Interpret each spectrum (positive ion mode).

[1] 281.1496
Major (>25%): 281.151 [C14H21N2O4+ (precursor)]
Moderate (5-25%): 123.079 245.128 [C14H17N2O2+ loss of 2 H2O] 263.103 263.139 [C14H19N2O3+ loss of H2O]
Minor (<5%): 122.071 207.114 [C11H15N2O2+ loss of C3H6O2] 217.098 [C12H13N2O2+ loss of C2H8O2] 219.113 [C12H15N2O2+ loss of C2H6O2] 235.109 [C12H15N2O3+ loss of C2H6O] 235.145 [C13H19N2O2+ loss of CH2O2] 245.092 264.088
Call: Composition C14H21N2O4+; not identified further. Confidence 1.00. Retention time: 100 s.

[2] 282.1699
Major (>25%): 282.170 [C15H24NO4+ (precursor)]
Moderate (5-25%): 178.086 [C10H12NO2+] 194.118 [C11H16NO2+ loss of C4H8O2] 224.092 [C11H14NO4+ loss of C4H10] 236.128 [C13H18NO3+ loss of C2H6O] 264.120
Minor (<5%): 94.065 [C6H8N+] 111.080 [C7H11O+] 132.081 [C9H10N+] 149.097 [C10H13O+] 151.075 [C9H11O2+] 160.076 169.050 [C8H9O4+] 176.107 [C11H14NO+] 191.107 [C12H15O2+ loss of C3H9NO2] 215.055 218.082 218.118 [C13H16NO2+ loss of C2H8O2] 222.077 222.113 [C12H16NO3+ loss of C3H8O] 238.098 240.123 [C12H18NO4+ loss of C3H6] 246.111 246.132 250.070 264.087 264.162 265.119
Call: Composition C15H24NO4+; not identified further. Confidence 1.00. Retention time: 100 s.

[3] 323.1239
Major (>25%): 323.124 [C15H19N2O6+ (precursor)]
Moderate (5-25%): 261.124 [C14H17N2O3+ loss of CH2O3] 277.118 [C14H17N2O4+ loss of CH2O2] 287.102 [C15H15N2O4+ loss of 2 H2O] 305.075 305.113 [C15H17N2O5+ loss of H2O] 305.151
Minor (<5%): 87.044 [C4H7O2+] 97.028 [C5H5O2+] 99.044 [C5H7O2+] 109.065 [C7H9O+] 131.086 [C10H11+] 173.096 [C12H13O+] 179.070 [C10H11O3+] 180.101 [C10H14NO2+] 188.108 [C12H14NO+] 216.103 [C13H14NO2+] 232.099 233.129 [C13H17N2O2+ loss of C2H2O4] 234.113 [C13H16NO3+ loss of C2H3NO3] 243.112 [C14H15N2O2+ loss of CH4O4] 245.093 [C13H13N2O3+ loss of C2H6O3] 259.107 [C14H15N2O3+ loss of CH2O2 + H2O] 263.103 [C13H15N2O4+ loss of C2H4O2] 273.086 [C14H13N2O4+ loss of CH6O2] 279.134 [C14H19N2O4+ loss of CO2] 291.097 [C14H15N2O5+ loss of CH4O] 306.097 [C15H16NO6+ loss of NH3]
Call: Composition C15H19N2O6+; not identified further. Confidence 0.99. Retention time: 101 s.

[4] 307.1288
Major (>25%): 307.129 [C15H19N2O5+ (precursor)]
Moderate (5-25%): 245.128 [C14H17N2O2+ loss of CH2O3] 289.117 [C15H17N2O4+ loss of H2O]
Minor (<5%): 243.113 [C14H15N2O2+ loss of CH2O2 + H2O] 261.087 261.124 [C14H17N2O3+ loss of CH2O2] 263.140 [C14H19N2O3+ loss of CO2] 271.109 [C15H15N2O3+ loss of 2 H2O] 289.081 289.151 290.105
Call: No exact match. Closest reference: Malonyltryptophan, O=C(O)CC(=O)NC(Cc1c[nH]c2ccccc12)C(=O)O ([M+H]+ 291.0975), shifted by +16.0313 (+CH4). (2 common, 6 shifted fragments) Ion C15H19N2O5+, neutral C15H18N2O5. The link is tentative. Retention time: 102 s.

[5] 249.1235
Major (>25%): 187.123 [C12H15N2+ loss of CH2O3] 249.124 [C13H17N2O3+ (precursor)]
Moderate (5-25%): 144.081 [C10H10N+] 158.097 [C11H12N+ loss of C2H5NO3] 172.099 [C11H12N2+•] 202.086 [C12H12NO2+ loss of CH5NO] 213.103 [C13H13N2O+ loss of 2 H2O] 231.113 [C13H15N2O2+ loss of H2O]
Minor (<5%): 97.029 [C5H5O2+] 160.076 [C10H10NO+ loss of C3H7NO2] 161.071 [C9H9N2O+ loss of C4H8O2] 203.120 205.134 [C12H17N2O+ loss of CO2] 231.077
Call: Composition C13H17N2O3+; not identified further. Confidence 1.00. Retention time: 103 s.

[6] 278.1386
Major (>25%): 278.139 [C15H20NO4+ (precursor)]
Minor (<5%): 83.050 [C5H7O+] 95.049 [C6H7O+] 110.060 [C6H8NO+] 122.059 [C7H8NO+] 125.060 [C7H9O2+] 126.055 [C6H8NO2+] 128.070 [C6H10NO2+] 150.091 [C9H12NO+] 151.063 [C8H9NO2+•] 160.113 [C11H14N+] 184.097 [C9H14NO3+ loss of C6H6O] 214.086 [C13H12NO2+ loss of C2H8O2] 214.122 [C14H16NO+ loss of CH2O2 + H2O] 215.090 216.138 [C14H18NO+ loss of CH2O3] 218.081 [C12H12NO3+ loss of C3H8O] 232.133 [C14H18NO2+ loss of CH2O2] 233.131 234.150 [C14H20NO2+ loss of CO2] 243.085 250.107 [C13H16NO4+ loss of C2H4] 260.091 260.113 260.129 [C15H18NO3+ loss of H2O] 260.166 261.090 261.126
Call: Composition C15H20NO4+; not identified further. Confidence 0.99. Retention time: 104 s.

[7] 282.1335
Major (>25%): 236.128 [C13H18NO3+ loss of CH2O2] 282.134 [C14H20NO5+ (precursor)]
Moderate (5-25%): 149.096 [C10H13O+] 151.076 [C9H11O2+] 178.086 [C10H12NO2+] 191.107 [C12H15O2+ loss of C2H5NO3] 194.117 [C11H16NO2+ loss of C3H4O3] 224.092 [C11H14NO4+ loss of C3H6O] 240.123 [C12H18NO4+ loss of C2H2O] 264.124 [C14H18NO4+ loss of H2O]
Minor (<5%): 93.070 [C7H9+] 105.070 [C8H9+] 107.086 [C8H11+] 111.080 [C7H11O+] 126.055 [C6H8NO2+] 131.085 [C10H11+] 160.075 [C10H10NO+] 170.081 [C8H12NO3+] 176.107 [C11H14NO+] 206.082 [C11H12NO3+ loss of C3H8O2] 218.081 [C12H12NO3+ loss of C2H8O2] 218.118 [C13H16NO2+ loss of CH2O2 + H2O] 222.112 [C12H16NO3+ loss of C2H4O2] 246.111 246.131 264.087 264.161 265.118
Call: Ion C14H20NO5+, likely [M+H]+ of C14H19NO5; structure open. Class: Carboxylic acids and derivatives. Confidence 0.94. Retention time: 105 s.
Chance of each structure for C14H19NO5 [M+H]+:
  CC(=O)C=CC=C(C)C1CNC(C(=O)O)C1CC(=O)O (in silico): 0.22
  something else: 0.78

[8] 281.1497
Major (>25%): 281.151 [C14H21N2O4+ (precursor)]
Moderate (5-25%): 123.079 245.129 [C14H17N2O2+ loss of 2 H2O] 263.103 263.139 [C14H19N2O3+ loss of H2O]
Minor (<5%): 122.071 217.098 [C12H13N2O2+ loss of C2H8O2] 219.114 [C12H15N2O2+ loss of C2H6O2] 219.149 [C13H19N2O+ loss of CH2O3] 235.109 [C12H15N2O3+ loss of C2H6O] 235.146 237.122 [C12H17N2O3+ loss of C2H4O] 245.093 264.086
Call: Composition C14H21N2O4+; not identified further. Confidence 1.00. Retention time: 106 s.

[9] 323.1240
Major (>25%): 305.113 [C15H17N2O5+ loss of H2O] 323.124 [C15H19N2O6+ (precursor)]
Moderate (5-25%): 261.123 [C14H17N2O3+ loss of CH2O3] 277.118 [C14H17N2O4+ loss of CH2O2] 287.102 [C15H15N2O4+ loss of 2 H2O] 305.150 306.098 [C15H16NO6+ loss of NH3]
Minor (<5%): 85.029 [C4H5O2+] 109.065 [C7H9O+] 110.060 [C6H8NO+] 111.044 [C6H7O2+] 122.061 [C7H8NO+] 125.060 [C7H9O2+] 147.081 [C10H11O+] 161.095 162.092 [C10H12NO+] 189.090 190.086 [C11H12NO2+] 214.086 [C13H12NO2+] 233.129 [C13H17N2O2+ loss of C2H2O4] 243.112 [C14H15N2O2+ loss of CH4O4] 259.107 [C14H15N2O3+ loss of CH2O2 + H2O] 263.103 [C13H15N2O4+ loss of C2H4O2] 278.103 [C14H16NO5+ loss of CH3NO] 279.134 [C14H19N2O4+ loss of CO2] 291.099 [C14H15N2O5+ loss of CH4O] 305.077 306.133
Call: Composition C15H19N2O6+; not identified further. Confidence 1.00. Retention time: 107 s.

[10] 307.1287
Major (>25%): 307.129 [C15H19N2O5+ (precursor)]
Moderate (5-25%): 289.118 [C15H17N2O4+ loss of H2O]
Minor (<5%): 201.102 [C12H13N2O+] 219.113 [C12H15N2O2+ loss of C3H4O3] 227.118 [C14H15N2O+ loss of CH4O4] 229.097 [C13H13N2O2+ loss of C2H6O3] 243.113 [C14H15N2O2+ loss of CH2O2 + H2O] 245.129 [C14H17N2O2+ loss of CH2O3] 261.087 [C13H13N2O4+ loss of C2H6O] 261.124 [C14H17N2O3+ loss of CH2O2] 263.140 [C14H19N2O3+ loss of CO2] 271.108 [C15H15N2O3+ loss of 2 H2O] 289.084 289.152 290.102 [C15H16NO5+ loss of NH3]
Call: Composition C15H19N2O5+; not identified further. Confidence 0.99. Retention time: 108 s.

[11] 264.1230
Major (>25%): 264.123 [C14H18NO4+ (precursor)]
Moderate (5-25%): 246.112 [C14H16NO3+ loss of H2O]
Minor (<5%): 127.039 [C6H7O3+] 160.112 [C11H14N+] 170.081 [C8H12NO3+ loss of C6H6O] 200.107 [C13H14NO+ loss of CH2O2 + H2O] 202.122 [C13H16NO+ loss of CH2O3] 204.102 [C12H14NO2+ loss of C2H4O2] 218.082 [C12H12NO3+ loss of C2H6O] 218.118 [C13H16NO2+ loss of CH2O2] 220.132 [C13H18NO2+ loss of CO2] 222.113 [C12H16NO3+ loss of C2H2O] 228.102 [C14H14NO2+ loss of 2 H2O] 236.128 [C13H18NO3+ loss of CO] 246.150 247.109
Call: Composition C14H18NO4+; not identified further. Confidence 1.00. Retention time: 108 s.

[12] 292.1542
Major (>25%): 292.155 [C16H22NO4+ (precursor)]
Moderate (5-25%): 274.144 [C16H20NO3+ loss of H2O]
Minor (<5%): 95.049 [C6H7O+] 96.081 [C6H10N+] 136.075 [C8H10NO+] 182.082 [C9H12NO3+] 190.087 [C11H12NO2+] 200.107 [C13H14NO+ loss of C3H8O3] 206.118 [C12H16NO2+ loss of C4H6O2] 214.084 218.118 [C13H16NO2+ loss of C3H6O2] 228.103 [C14H14NO2+ loss of C2H8O2] 228.139 [C15H18NO+ loss of CH2O2 + H2O] 230.117 [C14H16NO2+ loss of C2H6O2] 232.095 246.113 [C14H16NO3+ loss of C2H6O] 246.150 [C15H20NO2+ loss of CH2O2] 247.109 248.128 [C14H18NO3+ loss of C2H4O] 256.133 [C16H18NO2+ loss of 2 H2O] 264.126 274.071 274.109 275.102 275.140
Call: Composition C16H22NO4+; not identified further. Confidence 1.00. Retention time: 109 s.

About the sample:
Source given for the study: environmental samples
Acquired on: Q Exactive
This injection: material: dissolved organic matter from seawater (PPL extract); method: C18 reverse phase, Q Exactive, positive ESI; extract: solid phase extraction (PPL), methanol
Title: Lab ETNP 2017 and 2018
Keywords: DOM, marine metabolomes
